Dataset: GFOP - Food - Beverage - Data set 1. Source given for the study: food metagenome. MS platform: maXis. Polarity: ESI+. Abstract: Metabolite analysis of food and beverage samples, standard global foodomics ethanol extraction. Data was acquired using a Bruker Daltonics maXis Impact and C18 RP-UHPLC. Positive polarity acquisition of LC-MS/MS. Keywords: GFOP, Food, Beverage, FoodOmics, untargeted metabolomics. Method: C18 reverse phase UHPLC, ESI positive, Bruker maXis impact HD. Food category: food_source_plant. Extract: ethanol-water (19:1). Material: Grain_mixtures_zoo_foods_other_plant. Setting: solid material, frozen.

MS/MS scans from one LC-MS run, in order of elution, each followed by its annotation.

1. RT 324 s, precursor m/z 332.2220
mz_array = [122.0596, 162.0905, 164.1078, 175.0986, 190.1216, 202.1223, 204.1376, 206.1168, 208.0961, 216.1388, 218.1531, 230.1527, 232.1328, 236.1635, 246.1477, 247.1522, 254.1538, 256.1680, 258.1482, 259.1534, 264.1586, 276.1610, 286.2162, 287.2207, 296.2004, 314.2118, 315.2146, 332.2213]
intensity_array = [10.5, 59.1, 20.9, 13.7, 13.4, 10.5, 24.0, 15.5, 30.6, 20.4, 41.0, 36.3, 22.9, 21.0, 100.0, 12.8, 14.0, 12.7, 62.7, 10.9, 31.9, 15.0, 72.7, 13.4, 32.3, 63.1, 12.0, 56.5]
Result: The ion is C20H30NO3+. Confidence 1.00.
Peak assignments: 122.0596: C7H8NO+; 162.0905: C10H12NO+; 190.1216: C12H16NO+; 202.1223: C13H16NO+; 204.1376: C13H18NO+; 206.1168: C12H16NO2+; 208.0961: C11H14NO3+; 216.1388: C14H18NO+; 218.1531: C14H20NO+; 230.1527: C15H20NO+; 232.1328: C14H18NO2+; 236.1635: C14H22NO2+ (C6H8O lost); 246.1477: C15H20NO2+ (C5H10O lost); 254.1538: C17H20NO+ (C3H10O2 lost); 256.1680: C17H22NO+ (C3H8O2 lost); 258.1482: C16H20NO2+ (C4H10O lost); 264.1586: C15H22NO3+ (C5H8 lost); 286.2162: C19H28NO+ (CH2O2 lost); 296.2004: C20H26NO+ (2 H2O lost); 314.2118: C20H28NO2+ (H2O lost); 332.2213: precursor

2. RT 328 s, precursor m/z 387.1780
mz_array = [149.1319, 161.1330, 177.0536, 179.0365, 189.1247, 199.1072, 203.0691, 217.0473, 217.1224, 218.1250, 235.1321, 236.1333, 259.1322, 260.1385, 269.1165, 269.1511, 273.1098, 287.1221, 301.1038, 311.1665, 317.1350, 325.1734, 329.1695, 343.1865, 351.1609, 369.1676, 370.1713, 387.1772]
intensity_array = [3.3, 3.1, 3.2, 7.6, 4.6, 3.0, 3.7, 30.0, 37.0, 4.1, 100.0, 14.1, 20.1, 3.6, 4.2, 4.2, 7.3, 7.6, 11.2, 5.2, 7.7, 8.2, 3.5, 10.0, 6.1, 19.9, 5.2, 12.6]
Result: C20H28NaO6+; most likely C20H28O6 as [M+Na]+. No structure assigned. This ion alone may not settle the call. Confidence 0.90.
Peak assignments: 189.1247: C11H18NaO+; 217.1224: C14H17O2+; 235.1321: C14H19O3+; 259.1322: C16H19O3+; 269.1165: C17H17O3+; 287.1221: C15H20NaO4+; 325.1734: C19H26NaO3+ (CH2O3 lost); 343.1865: C19H28NaO4+ (CO2 lost); 369.1676: C20H26NaO5+ (H2O lost); 387.1772: precursor

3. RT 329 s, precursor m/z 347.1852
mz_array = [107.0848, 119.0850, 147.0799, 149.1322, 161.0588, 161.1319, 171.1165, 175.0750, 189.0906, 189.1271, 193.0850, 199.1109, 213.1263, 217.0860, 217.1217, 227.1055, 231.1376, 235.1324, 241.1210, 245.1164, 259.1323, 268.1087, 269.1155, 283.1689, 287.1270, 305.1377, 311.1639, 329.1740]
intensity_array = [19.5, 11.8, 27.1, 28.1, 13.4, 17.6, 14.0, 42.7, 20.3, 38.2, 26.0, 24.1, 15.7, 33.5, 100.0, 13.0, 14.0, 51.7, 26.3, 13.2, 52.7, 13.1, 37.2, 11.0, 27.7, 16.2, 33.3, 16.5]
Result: The ion is C20H27O5+. Confidence 1.00.
Peak assignments: 107.0848: C8H11+; 119.0850: C9H11+; 147.0799: C10H11O+; 149.1322: C11H17+; 161.0588: C10H9O2+; 161.1319: C12H17+; 171.1165: C13H15+; 175.0750: C11H11O2+; 189.0906: C12H13O2+; 189.1271: C13H17O+; 193.0850: C11H13O3+; 199.1109: C14H15O+; 213.1263: C15H17O+; 217.0860: C13H13O3+; 217.1217: C14H17O2+; 227.1055: C15H15O2+; 231.1376: C15H19O2+; 235.1324: C14H19O3+; 241.1210: C16H17O2+; 245.1164: C15H17O3+; 259.1323: C16H19O3+ (C4H8O2 lost); 269.1155: C17H17O3+ (C3H10O2 lost); 283.1689: C19H23O2+ (CH2O2 + H2O lost); 287.1270: C17H19O4+ (C3H8O lost); 305.1377: C17H21O5+ (C3H6 lost); 311.1639: C20H23O3+ (2 H2O lost); 329.1740: C20H25O4+ (H2O lost)

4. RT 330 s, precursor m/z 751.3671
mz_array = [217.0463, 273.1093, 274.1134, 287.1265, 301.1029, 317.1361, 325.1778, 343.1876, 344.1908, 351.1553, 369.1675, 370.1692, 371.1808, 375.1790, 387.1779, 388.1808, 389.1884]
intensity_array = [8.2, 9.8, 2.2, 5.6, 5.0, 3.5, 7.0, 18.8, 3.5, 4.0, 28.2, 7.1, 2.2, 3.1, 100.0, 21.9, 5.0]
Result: The ion is C40H56NaO12+. Confidence 0.94.
Peak assignments: 217.0463: C10H10NaO4+; 301.1029: C15H18NaO5+

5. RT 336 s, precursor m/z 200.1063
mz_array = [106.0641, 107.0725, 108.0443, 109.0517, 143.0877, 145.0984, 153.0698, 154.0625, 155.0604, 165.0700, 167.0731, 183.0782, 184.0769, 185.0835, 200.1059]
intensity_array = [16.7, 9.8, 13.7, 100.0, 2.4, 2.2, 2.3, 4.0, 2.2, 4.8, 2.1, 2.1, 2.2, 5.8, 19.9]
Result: C13H14NO+; most likely C13H13NO as [M+H]+. No structure assigned. Likely class: Benzene and substituted derivatives. Confidence 0.99.
Peak assignments: 106.0641: C7H8N+ (C6H6O lost); 108.0443: C6H6NO+ (C7H8 lost); 165.0700: C13H9+ (H2O + NH3 lost); 200.1059: precursor

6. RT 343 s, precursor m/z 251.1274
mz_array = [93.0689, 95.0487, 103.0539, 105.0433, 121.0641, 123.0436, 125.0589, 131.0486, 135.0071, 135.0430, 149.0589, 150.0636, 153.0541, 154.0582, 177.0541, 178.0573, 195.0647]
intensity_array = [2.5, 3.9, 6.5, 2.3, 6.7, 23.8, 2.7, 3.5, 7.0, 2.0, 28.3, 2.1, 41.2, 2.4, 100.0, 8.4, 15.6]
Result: C14H19O4+; most likely C14H18O4 as [M+H]+. No structure assigned. Confidence 0.97.
Peak assignments: 103.0539: C8H7+; 121.0641: C8H9O+; 123.0436: C7H7O2+; 149.0589: C9H9O2+; 153.0541: C8H9O3+ (C6H10O lost); 177.0541: C10H9O3+ (C4H10O lost); 195.0647: C10H11O4+ (C4H8 lost)

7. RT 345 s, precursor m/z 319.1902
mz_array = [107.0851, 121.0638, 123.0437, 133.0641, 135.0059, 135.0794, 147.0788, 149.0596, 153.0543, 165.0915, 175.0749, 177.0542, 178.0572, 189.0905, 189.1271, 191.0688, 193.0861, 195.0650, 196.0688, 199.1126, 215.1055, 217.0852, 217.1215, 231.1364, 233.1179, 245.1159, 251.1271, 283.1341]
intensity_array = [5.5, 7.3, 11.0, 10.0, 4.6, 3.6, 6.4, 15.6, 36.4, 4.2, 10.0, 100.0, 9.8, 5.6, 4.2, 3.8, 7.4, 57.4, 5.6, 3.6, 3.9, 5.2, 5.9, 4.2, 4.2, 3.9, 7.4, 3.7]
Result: C19H27O4+; most likely C19H26O4 as [M+H]+. No structure assigned. Confidence 0.92.
Peak assignments: 107.0851: C8H11+; 121.0638: C8H9O+; 123.0437: C7H7O2+; 133.0641: C9H9O+; 147.0788: C10H11O+; 149.0596: C9H9O2+; 153.0543: C8H9O3+; 165.0915: C10H13O2+; 175.0749: C11H11O2+; 177.0542: C10H9O3+; 189.0905: C12H13O2+; 189.1271: C13H17O+; 193.0861: C11H13O3+; 195.0650: C10H11O4+; 217.0852: C13H13O3+; 217.1215: C14H17O2+; 231.1364: C15H19O2+ (C4H8O2 lost); 233.1179: C14H17O3+ (C5H10O lost); 251.1271: C14H19O4+ (C5H8 lost)

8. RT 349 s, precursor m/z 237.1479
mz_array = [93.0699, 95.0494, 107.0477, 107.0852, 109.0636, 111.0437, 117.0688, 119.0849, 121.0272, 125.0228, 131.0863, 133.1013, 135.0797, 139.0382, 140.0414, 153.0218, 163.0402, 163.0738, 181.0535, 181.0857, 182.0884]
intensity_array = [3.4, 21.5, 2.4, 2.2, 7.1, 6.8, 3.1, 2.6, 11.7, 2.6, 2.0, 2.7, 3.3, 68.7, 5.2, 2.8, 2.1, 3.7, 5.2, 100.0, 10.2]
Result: C14H21O3+; most likely C14H20O3 as [M+H]+. No structure assigned. Confidence 0.92.
Peak assignments: 95.0494: C6H7O+; 109.0636: C7H9O+; 111.0437: C6H7O2+; 121.0272: C7H5O2+; 139.0382: C7H7O3+ (C7H14 lost); 181.0857: C10H13O3+ (C4H8 lost)
